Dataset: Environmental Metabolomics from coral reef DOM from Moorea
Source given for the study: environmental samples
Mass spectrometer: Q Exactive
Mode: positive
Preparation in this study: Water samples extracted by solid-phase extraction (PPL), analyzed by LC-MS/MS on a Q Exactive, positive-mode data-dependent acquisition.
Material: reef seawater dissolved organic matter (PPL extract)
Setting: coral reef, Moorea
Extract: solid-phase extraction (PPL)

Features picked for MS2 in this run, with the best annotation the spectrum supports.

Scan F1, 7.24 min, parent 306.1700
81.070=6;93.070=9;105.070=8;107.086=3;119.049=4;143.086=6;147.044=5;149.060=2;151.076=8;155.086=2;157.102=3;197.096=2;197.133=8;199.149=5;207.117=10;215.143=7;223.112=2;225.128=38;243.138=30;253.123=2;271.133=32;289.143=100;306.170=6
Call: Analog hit: 11a-Hydroxy-4,4,9-trimethyl-9-vinyl-1,2,3,4,9,10,11,11a-octahydrodibenzo[c,e]oxepine-5,7-dione | C=CC1(C)C=C2C(=O)OC(=O)C3=C(CCCC3(C)C)C2(O)CC1 | [M+NH4]+ | delta -28.0313 | -C2H4. That gives C17H20O4 ([M+NH4]+). The scaffold is a hypothesis.
Peak assignments: 306.170: C17H24NO4+ precursor; 289.143: C17H21O4+; 271.133: C17H19O3+; 253.123: C17H17O2+; 243.138: C16H19O2+; 225.128: C16H17O+; 207.117: C16H15+; 197.133: C15H17+; 197.096: C14H13O+; 157.102: C12H13+; 155.086: C12H11+; 143.086: C11H11+; 107.086: C8H11+; 105.070: C8H9+; 93.070: C7H9+

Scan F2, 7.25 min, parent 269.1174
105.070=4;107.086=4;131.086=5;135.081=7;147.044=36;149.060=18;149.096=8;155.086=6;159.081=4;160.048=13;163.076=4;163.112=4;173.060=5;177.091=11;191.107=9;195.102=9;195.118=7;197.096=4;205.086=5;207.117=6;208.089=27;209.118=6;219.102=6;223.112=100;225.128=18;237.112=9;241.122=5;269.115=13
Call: Composition C17H17O3+; not identified further.
Peak assignments: 269.115: C17H17O3+ precursor; 241.122: C16H17O2+; 225.128: C16H17O+; 223.112: C16H15O+; 219.102: C13H15O3+; 208.089: C15H12O+•; 207.117: C16H15+; 205.086: C12H13O3+; 197.096: C14H13O+; 195.118: C15H15+; 177.091: C11H13O2+; 173.060: C11H9O2+; 163.076: C10H11O2+; 155.086: C12H11+; 149.096: C10H13O+; 149.060: C9H9O2+; 147.044: C9H7O2+; 135.081: C9H11O+; 131.086: C10H11+; 107.086: C8H11+

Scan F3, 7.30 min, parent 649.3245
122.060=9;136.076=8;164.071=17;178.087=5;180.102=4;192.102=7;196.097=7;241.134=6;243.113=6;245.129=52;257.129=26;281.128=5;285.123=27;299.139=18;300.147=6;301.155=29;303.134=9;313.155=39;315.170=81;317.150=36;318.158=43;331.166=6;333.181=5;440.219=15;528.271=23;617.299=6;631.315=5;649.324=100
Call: Likely formula C35H44N4O8 ([M+H]+, ion C35H45N4O8+).
Peak assignments: 649.324: C35H45N4O8+ precursor; 631.315: C35H43N4O7+; 617.299: C34H41N4O7+; 528.271: C28H38N3O7+; 440.219: C24H30N3O5+; 333.181: C18H25N2O4+; 331.166: C18H23N2O4+; 318.158: C17H22N2O4+•; 317.150: C17H21N2O4+; 315.170: C18H23N2O3+; 313.155: C18H21N2O3+; 303.134: C16H19N2O4+; 301.155: C17H21N2O3+; 299.139: C17H19N2O3+; 285.123: C16H17N2O3+; 281.128: C17H17N2O2+; 257.129: C15H17N2O2+; 245.129: C14H17N2O2+; 243.113: C14H15N2O2+; 241.134: C15H17N2O+; 196.097: C10H14NO3+; 192.102: C11H14NO2+; 180.102: C10H14NO2+; 178.087: C10H12NO2+; 164.071: C9H10NO2+; 136.076: C8H10NO+; 122.060: C7H8NO+

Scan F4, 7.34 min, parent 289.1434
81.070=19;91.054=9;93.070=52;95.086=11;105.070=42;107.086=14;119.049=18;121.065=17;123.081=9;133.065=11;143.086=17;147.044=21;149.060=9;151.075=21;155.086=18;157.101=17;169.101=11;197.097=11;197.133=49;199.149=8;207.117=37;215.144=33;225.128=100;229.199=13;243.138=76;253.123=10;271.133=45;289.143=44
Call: Composition C17H21O4+; not identified further.
Peak assignments: 289.143: C17H21O4+ precursor; 271.133: C17H19O3+; 253.123: C17H17O2+; 243.138: C16H19O2+; 225.128: C16H17O+; 215.144: C15H19O+; 207.117: C16H15+; 199.149: C15H19+; 197.133: C15H17+; 197.097: C14H13O+; 169.101: C13H13+; 157.101: C12H13+; 155.086: C12H11+; 151.075: C9H11O2+; 149.060: C9H9O2+; 147.044: C9H7O2+; 143.086: C11H11+; 133.065: C9H9O+; 123.081: C8H11O+; 121.065: C8H9O+; 119.049: C8H7O+; 107.086: C8H11+; 105.070: C8H9+; 95.086: C7H11+; 93.070: C7H9+; 91.054: C7H7+; 81.070: C6H9+

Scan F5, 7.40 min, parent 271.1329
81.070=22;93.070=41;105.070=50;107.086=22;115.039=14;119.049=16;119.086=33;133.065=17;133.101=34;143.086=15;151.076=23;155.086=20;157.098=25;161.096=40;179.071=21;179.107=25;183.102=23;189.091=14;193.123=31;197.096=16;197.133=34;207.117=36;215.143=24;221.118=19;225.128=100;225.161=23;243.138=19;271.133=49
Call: Composition C17H19O3+; not identified further.
Peak assignments: 271.133: C17H19O3+ precursor; 243.138: C16H19O2+; 225.128: C16H17O+; 221.118: C13H17O3+; 215.143: C15H19O+; 207.117: C16H15+; 197.133: C15H17+; 197.096: C14H13O+; 189.091: C12H13O2+; 183.102: C10H15O3+; 179.107: C11H15O2+; 179.071: C10H11O3+; 161.096: C11H13O+; 155.086: C12H11+; 151.076: C9H11O2+; 143.086: C11H11+; 133.101: C10H13+; 133.065: C9H9O+; 119.086: C9H11+; 119.049: C8H7O+; 115.039: C5H7O3+; 107.086: C8H11+; 105.070: C8H9+; 93.070: C7H9+; 81.070: C6H9+

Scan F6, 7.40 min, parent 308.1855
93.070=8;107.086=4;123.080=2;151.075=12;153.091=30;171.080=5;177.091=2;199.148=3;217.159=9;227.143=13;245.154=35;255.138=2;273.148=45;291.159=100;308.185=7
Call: Likely formula C17H22O4 ([M+NH4]+, ion C17H26NO4+).
Peak assignments: 308.185: C17H26NO4+ precursor; 291.159: C17H23O4+; 273.148: C17H21O3+; 245.154: C16H21O2+; 227.143: C16H19O+; 217.159: C15H21O+; 153.091: C9H13O2+; 151.075: C9H11O2+; 107.086: C8H11+; 93.070: C7H9+

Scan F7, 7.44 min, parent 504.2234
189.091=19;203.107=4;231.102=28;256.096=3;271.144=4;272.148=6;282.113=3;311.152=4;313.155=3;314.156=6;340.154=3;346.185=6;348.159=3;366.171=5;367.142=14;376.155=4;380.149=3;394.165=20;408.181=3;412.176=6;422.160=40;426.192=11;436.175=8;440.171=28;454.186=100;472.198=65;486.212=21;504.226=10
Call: Likely formula C26H33NO9 ([M+H]+, ion C26H34NO9+).
Peak assignments: 504.226: C26H34NO9+ precursor; 486.212: C26H32NO8+; 472.198: C25H30NO8+; 454.186: C25H28NO7+; 440.171: C24H26NO7+; 436.175: C25H26NO6+; 426.192: C24H28NO6+; 422.160: C24H24NO6+; 412.176: C23H26NO6+; 394.165: C23H24NO5+; 376.155: C23H22NO4+; 367.142: C21H21NO5+•; 366.171: C22H24NO4+; 231.102: C14H15O3+; 189.091: C12H13O2+

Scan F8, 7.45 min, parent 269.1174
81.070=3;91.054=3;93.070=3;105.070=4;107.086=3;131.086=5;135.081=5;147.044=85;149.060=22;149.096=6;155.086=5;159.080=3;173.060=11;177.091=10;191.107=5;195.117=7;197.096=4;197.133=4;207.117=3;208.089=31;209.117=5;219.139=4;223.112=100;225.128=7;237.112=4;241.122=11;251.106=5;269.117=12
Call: Composition C17H17O3+; not identified further.
Peak assignments: 269.117: C17H17O3+ precursor; 251.106: C17H15O2+; 241.122: C16H17O2+; 225.128: C16H17O+; 223.112: C16H15O+; 208.089: C15H12O+•; 197.133: C15H17+; 195.117: C15H15+; 177.091: C11H13O2+; 173.060: C11H9O2+; 155.086: C12H11+; 149.096: C10H13O+; 149.060: C9H9O2+; 147.044: C9H7O2+; 135.081: C9H11O+; 131.086: C10H11+; 105.070: C8H9+

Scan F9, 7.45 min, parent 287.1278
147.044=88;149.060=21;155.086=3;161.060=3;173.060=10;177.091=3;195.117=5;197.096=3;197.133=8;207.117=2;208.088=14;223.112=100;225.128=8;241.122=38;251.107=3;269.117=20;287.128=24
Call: Composition C17H19O4+; not identified further.
Peak assignments: 287.128: C17H19O4+ precursor; 269.117: C17H17O3+; 241.122: C16H17O2+; 225.128: C16H17O+; 223.112: C16H15O+; 208.088: C15H12O+•; 197.133: C15H17+; 195.117: C15H15+; 173.060: C11H9O2+; 149.060: C9H9O2+; 147.044: C9H7O2+

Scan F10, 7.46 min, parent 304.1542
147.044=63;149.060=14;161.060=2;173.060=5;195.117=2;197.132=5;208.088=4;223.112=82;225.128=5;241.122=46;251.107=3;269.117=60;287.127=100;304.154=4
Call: Composition C17H22NO4+; not identified further.
Peak assignments: 304.154: C17H22NO4+ precursor; 287.127: C17H19O4+; 269.117: C17H17O3+; 241.122: C16H17O2+; 225.128: C16H17O+; 223.112: C16H15O+; 197.132: C15H17+; 173.060: C11H9O2+; 149.060: C9H9O2+; 147.044: C9H7O2+

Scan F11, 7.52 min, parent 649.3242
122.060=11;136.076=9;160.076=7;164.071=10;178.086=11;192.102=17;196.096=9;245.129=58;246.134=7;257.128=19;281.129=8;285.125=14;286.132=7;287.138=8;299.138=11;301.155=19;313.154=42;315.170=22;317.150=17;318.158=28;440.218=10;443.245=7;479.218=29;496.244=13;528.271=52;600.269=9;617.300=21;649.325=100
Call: Likely formula C35H44N4O8 ([M+H]+, ion C35H45N4O8+). Class: Tetrapyrroles and derivatives.
Peak assignments: 649.325: C35H45N4O8+ precursor; 617.300: C34H41N4O7+; 600.269: C34H38N3O7+; 528.271: C28H38N3O7+; 496.244: C27H34N3O6+; 479.218: C27H31N2O6+; 440.218: C24H30N3O5+; 318.158: C17H22N2O4+•; 317.150: C17H21N2O4+; 315.170: C18H23N2O3+; 313.154: C18H21N2O3+; 301.155: C17H21N2O3+; 299.138: C14H21NO6+•; 287.138: C13H21NO6+•; 286.132: C16H18N2O3+•; 285.125: C16H17N2O3+; 281.129: C17H17N2O2+; 257.128: C15H17N2O2+; 245.129: C14H17N2O2+; 196.096: C10H14NO3+; 192.102: C11H14NO2+; 178.086: C10H12NO2+; 164.071: C9H10NO2+; 160.076: C10H10NO+; 136.076: C8H10NO+; 122.060: C7H8NO+

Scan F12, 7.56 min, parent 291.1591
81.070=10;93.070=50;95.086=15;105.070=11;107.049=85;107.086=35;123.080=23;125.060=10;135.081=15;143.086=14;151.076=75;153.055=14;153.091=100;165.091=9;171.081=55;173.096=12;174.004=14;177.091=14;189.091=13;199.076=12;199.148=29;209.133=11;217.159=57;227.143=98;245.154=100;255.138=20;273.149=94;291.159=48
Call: Composition C17H23O4+; not identified further.
Peak assignments: 291.159: C17H23O4+ precursor; 273.149: C17H21O3+; 255.138: C17H19O2+; 245.154: C16H21O2+; 227.143: C16H19O+; 217.159: C15H21O+; 209.133: C16H17+; 199.148: C15H19+; 189.091: C12H13O2+; 177.091: C11H13O2+; 173.096: C12H13O+; 171.081: C12H11O+; 165.091: C10H13O2+; 153.091: C9H13O2+; 153.055: C8H9O3+; 151.076: C9H11O2+; 143.086: C11H11+; 135.081: C9H11O+; 125.060: C7H9O2+; 123.080: C8H11O+; 107.086: C8H11+; 107.049: C7H7O+; 105.070: C8H9+; 95.086: C7H11+; 93.070: C7H9+; 81.070: C6H9+

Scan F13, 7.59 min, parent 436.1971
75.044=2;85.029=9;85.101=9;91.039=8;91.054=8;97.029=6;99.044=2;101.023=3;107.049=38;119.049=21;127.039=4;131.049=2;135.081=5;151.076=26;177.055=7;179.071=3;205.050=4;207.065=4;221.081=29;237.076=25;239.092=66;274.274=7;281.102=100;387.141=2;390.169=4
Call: Likely formula C22H26O8 ([M+NH4]+, ion C22H30NO8+).
Peak assignments: 281.102: C14H17O6+; 239.092: C12H15O5+; 237.076: C12H13O5+; 221.081: C12H13O4+; 205.050: C11H9O4+; 177.055: C10H9O3+; 151.076: C9H11O2+; 135.081: C9H11O+; 119.049: C8H7O+; 107.049: C7H7O+; 97.029: C5H5O2+; 91.054: C7H7+; 91.039: C3H7O3+; 85.101: C6H13+; 85.029: C4H5O2+

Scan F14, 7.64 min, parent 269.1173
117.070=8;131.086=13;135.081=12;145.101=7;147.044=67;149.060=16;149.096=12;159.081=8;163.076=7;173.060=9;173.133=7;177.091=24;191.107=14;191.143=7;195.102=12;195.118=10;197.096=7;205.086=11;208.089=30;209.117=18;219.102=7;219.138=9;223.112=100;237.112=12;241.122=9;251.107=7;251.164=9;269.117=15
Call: Composition C17H17O3+; not identified further.
Peak assignments: 269.117: C17H17O3+ precursor; 251.107: C17H15O2+; 241.122: C16H17O2+; 223.112: C16H15O+; 219.102: C13H15O3+; 208.089: C15H12O+•; 205.086: C12H13O3+; 197.096: C14H13O+; 195.118: C15H15+; 177.091: C11H13O2+; 173.060: C11H9O2+; 163.076: C10H11O2+; 159.081: C11H11O+; 149.096: C10H13O+; 149.060: C9H9O2+; 147.044: C9H7O2+; 145.101: C11H13+; 135.081: C9H11O+; 131.086: C10H11+; 117.070: C9H9+

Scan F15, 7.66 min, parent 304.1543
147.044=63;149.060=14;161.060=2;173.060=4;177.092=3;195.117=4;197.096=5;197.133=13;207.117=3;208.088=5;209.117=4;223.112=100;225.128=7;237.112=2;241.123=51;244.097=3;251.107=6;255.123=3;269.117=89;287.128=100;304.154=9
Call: Likely formula C17H18O4 ([M+NH4]+, ion C17H22NO4+).
Peak assignments: 304.154: C17H22NO4+ precursor; 287.128: C17H19O4+; 269.117: C17H17O3+; 251.107: C17H15O2+; 241.123: C16H17O2+; 225.128: C16H17O+; 223.112: C16H15O+; 197.133: C15H17+; 197.096: C14H13O+; 195.117: C15H15+; 173.060: C11H9O2+; 149.060: C9H9O2+; 147.044: C9H7O2+

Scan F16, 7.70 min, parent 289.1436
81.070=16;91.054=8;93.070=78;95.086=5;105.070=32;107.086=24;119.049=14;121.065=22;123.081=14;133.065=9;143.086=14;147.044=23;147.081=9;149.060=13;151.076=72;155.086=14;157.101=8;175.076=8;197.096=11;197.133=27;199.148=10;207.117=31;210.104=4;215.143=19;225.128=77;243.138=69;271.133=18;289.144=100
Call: Composition C17H21O4+; not identified further.
Peak assignments: 289.144: C17H21O4+ precursor; 271.133: C17H19O3+; 243.138: C16H19O2+; 225.128: C16H17O+; 215.143: C15H19O+; 207.117: C16H15+; 199.148: C15H19+; 197.133: C15H17+; 197.096: C14H13O+; 175.076: C11H11O2+; 157.101: C12H13+; 155.086: C12H11+; 151.076: C9H11O2+; 149.060: C9H9O2+; 147.081: C10H11O+; 147.044: C9H7O2+; 143.086: C11H11+; 133.065: C9H9O+; 123.081: C8H11O+; 121.065: C8H9O+; 119.049: C8H7O+; 107.086: C8H11+; 105.070: C8H9+; 95.086: C7H11+; 93.070: C7H9+; 91.054: C7H7+; 81.070: C6H9+

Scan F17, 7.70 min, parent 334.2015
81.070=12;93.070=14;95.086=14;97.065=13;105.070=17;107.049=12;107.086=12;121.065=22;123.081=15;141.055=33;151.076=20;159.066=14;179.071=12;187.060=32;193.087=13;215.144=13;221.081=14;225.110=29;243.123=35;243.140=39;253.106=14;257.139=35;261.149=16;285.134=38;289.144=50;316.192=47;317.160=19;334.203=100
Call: Composition C19H28NO4+; not identified further.
Peak assignments: 334.203: C19H28NO4+ precursor; 316.192: C19H26NO3+; 289.144: C17H21O4+; 261.149: C16H21O3+; 221.081: C12H13O4+; 215.144: C15H19O+; 193.087: C11H13O3+; 179.071: C10H11O3+; 159.066: C7H11O4+; 151.076: C9H11O2+; 141.055: C7H9O3+; 123.081: C8H11O+; 121.065: C8H9O+; 107.086: C8H11+; 107.049: C7H7O+; 105.070: C8H9+; 97.065: C6H9O+; 95.086: C7H11+; 93.070: C7H9+; 81.070: C6H9+

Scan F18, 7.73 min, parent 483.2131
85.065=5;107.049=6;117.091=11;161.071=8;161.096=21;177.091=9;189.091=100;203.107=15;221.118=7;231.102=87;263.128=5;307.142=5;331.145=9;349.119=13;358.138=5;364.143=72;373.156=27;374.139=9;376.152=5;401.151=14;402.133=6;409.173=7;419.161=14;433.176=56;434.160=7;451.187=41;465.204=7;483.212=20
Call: Likely formula C26H30N2O7 ([M+H]+, ion C26H31N2O7+).
Peak assignments: 483.212: C26H31N2O7+ precursor; 465.204: C26H29N2O6+; 451.187: C25H27N2O6+; 434.160: C25H24NO6+; 433.176: C25H25N2O5+; 419.161: C24H23N2O5+; 402.133: C24H20NO5+; 401.151: C24H21N2O4+; 374.139: C23H20NO4+; 373.156: C23H21N2O3+; 364.143: C21H20N2O4+•; 349.119: C20H17N2O4+; 331.145: C21H19N2O2+; 263.128: C15H19O4+; 231.102: C14H15O3+; 221.118: C13H17O3+; 203.107: C13H15O2+; 189.091: C12H13O2+; 177.091: C11H13O2+; 161.096: C11H13O+; 161.071: C9H9N2O+; 117.091: C6H13O2+; 107.049: C7H7O+; 85.065: C5H9O+

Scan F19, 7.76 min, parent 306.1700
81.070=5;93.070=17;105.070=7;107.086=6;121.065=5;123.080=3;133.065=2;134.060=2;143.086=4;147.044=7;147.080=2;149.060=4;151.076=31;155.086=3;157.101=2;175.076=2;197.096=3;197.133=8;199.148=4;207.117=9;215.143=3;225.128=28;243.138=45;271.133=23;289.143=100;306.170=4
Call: Likely formula C17H20O4 ([M+NH4]+, ion C17H24NO4+).
Peak assignments: 306.170: C17H24NO4+ precursor; 289.143: C17H21O4+; 271.133: C17H19O3+; 243.138: C16H19O2+; 225.128: C16H17O+; 207.117: C16H15+; 199.148: C15H19+; 197.133: C15H17+; 151.076: C9H11O2+; 149.060: C9H9O2+; 147.044: C9H7O2+; 121.065: C8H9O+; 107.086: C8H11+; 105.070: C8H9+; 93.070: C7H9+; 81.070: C6H9+

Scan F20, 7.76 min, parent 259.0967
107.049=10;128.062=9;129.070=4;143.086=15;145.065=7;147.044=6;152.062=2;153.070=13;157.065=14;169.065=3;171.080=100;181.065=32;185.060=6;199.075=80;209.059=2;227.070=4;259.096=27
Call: Level 3: related to the [M+H-H2O]+ ion of Plumericin, CC=C1C(=O)OC23C=CC4C(C(=O)OC)=COC(OC12)C43, with +H2 -O (-13.9793 Da). Ion formula C15H15O4+. The scaffold is a hypothesis.
Peak assignments: 259.096: C15H15O4+ precursor; 227.070: C14H11O3+; 199.075: C13H11O2+; 185.060: C12H9O2+; 181.065: C13H9O+; 171.080: C12H11O+; 169.065: C12H9O+; 157.065: C11H9O+; 145.065: C10H9O+; 143.086: C11H11+; 129.070: C10H9+

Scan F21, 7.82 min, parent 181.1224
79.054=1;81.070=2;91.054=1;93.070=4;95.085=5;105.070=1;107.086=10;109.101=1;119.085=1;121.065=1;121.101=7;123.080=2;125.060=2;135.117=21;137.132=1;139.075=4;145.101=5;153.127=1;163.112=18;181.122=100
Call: C11H16O2, seen as [M+H]+. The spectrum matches Dihydroactinidiolide, CC1(C)CCCC2(C)OC(=O)C=C12 (MSI level 2).
Peak assignments: 181.122: C11H17O2+ precursor; 163.112: C11H15O+; 153.127: C10H17O+; 145.101: C11H13+; 139.075: C8H11O2+; 137.132: C10H17+; 135.117: C10H15+; 125.060: C7H9O2+; 123.080: C8H11O+; 121.101: C9H13+; 121.065: C8H9O+; 119.085: C9H11+; 109.101: C8H13+; 107.086: C8H11+; 105.070: C8H9+; 95.085: C7H11+; 93.070: C7H9+; 91.054: C7H7+; 81.070: C6H9+; 79.054: C6H7+

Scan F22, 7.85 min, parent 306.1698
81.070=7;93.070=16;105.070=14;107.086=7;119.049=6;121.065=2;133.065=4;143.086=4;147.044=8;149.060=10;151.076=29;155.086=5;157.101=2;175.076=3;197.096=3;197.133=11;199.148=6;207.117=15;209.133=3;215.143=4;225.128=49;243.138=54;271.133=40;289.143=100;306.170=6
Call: Likely formula C17H20O4 ([M+NH4]+, ion C17H24NO4+).
Peak assignments: 306.170: C17H24NO4+ precursor; 289.143: C17H21O4+; 271.133: C17H19O3+; 243.138: C16H19O2+; 225.128: C16H17O+; 215.143: C15H19O+; 207.117: C16H15+; 199.148: C15H19+; 197.133: C15H17+; 155.086: C12H11+; 151.076: C9H11O2+; 149.060: C9H9O2+; 147.044: C9H7O2+; 143.086: C11H11+; 119.049: C8H7O+; 107.086: C8H11+; 105.070: C8H9+; 93.070: C7H9+; 81.070: C6H9+
